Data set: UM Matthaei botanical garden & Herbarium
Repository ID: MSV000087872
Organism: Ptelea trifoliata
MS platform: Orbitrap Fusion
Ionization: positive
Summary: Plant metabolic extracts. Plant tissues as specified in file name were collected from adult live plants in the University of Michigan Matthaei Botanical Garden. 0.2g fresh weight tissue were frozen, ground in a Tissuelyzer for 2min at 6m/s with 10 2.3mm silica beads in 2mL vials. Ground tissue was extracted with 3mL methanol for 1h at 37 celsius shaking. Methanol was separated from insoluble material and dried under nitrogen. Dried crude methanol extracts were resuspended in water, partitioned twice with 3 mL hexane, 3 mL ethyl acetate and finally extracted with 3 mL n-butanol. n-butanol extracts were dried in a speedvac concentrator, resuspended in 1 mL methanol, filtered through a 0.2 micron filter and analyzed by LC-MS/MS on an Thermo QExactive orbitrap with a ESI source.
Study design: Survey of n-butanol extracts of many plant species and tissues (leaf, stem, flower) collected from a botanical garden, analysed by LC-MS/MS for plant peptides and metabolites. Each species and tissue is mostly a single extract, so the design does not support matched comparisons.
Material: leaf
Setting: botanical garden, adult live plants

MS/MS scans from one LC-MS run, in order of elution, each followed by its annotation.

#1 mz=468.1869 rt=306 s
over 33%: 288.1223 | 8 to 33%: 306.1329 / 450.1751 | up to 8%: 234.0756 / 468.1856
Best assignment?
C22H30NO10+; most likely C22H29NO10 as [M+H]+. No structure assigned. Class: Quinolines and derivatives. Estimated probability 0.93.
Fragment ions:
- 468.1856 C22H30NO10+ precursor
- 450.1751 C22H28NO9+ loss of H2O
- 306.1329 C16H20NO5+
- 288.1223 C16H18NO4+
- 234.0756 C12H12NO4+

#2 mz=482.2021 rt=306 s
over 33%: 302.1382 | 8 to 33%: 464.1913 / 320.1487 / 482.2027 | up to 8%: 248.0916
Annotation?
Composition C23H32NO10+; not identified further. Class: Quinolines and derivatives. Estimated probability 1.00.
Fragment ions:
- 482.2027 C23H32NO10+ precursor
- 464.1913 C23H30NO9+ loss of H2O
- 320.1487 C17H22NO5+
- 302.1382 C17H20NO4+
- 248.0916 C13H14NO4+

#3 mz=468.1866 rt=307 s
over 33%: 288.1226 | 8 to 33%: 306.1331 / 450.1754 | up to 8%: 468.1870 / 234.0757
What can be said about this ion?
C22H30NO10+; most likely C22H29NO10 as [M+H]+. No structure assigned. Class: Quinolines and derivatives. Estimated probability 0.93.
Fragment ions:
- 468.1870 C22H30NO10+ precursor
- 450.1754 C22H28NO9+ loss of H2O
- 306.1331 C16H20NO5+
- 288.1226 C16H18NO4+
- 234.0757 C12H12NO4+

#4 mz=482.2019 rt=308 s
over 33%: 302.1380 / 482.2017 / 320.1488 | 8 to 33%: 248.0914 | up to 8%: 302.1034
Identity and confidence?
Composition C23H32NO10+; not identified further. Class: Quinolines and derivatives. Estimated probability 1.00.
Fragment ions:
- 482.2017 C23H32NO10+ precursor
- 320.1488 C17H22NO5+
- 302.1380 C17H20NO4+
- 302.1034 C16H16NO5+
- 248.0914 C13H14NO4+

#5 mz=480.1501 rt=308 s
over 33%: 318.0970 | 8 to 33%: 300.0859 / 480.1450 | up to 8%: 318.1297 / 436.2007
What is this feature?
Composition C22H26NO11+; not identified further. Another ion of the same compound would help confirm this. Estimated probability 0.96.
Fragment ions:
- 480.1450 C22H26NO11+ precursor
- 318.0970 C16H16NO6+
- 300.0859 C16H14NO5+
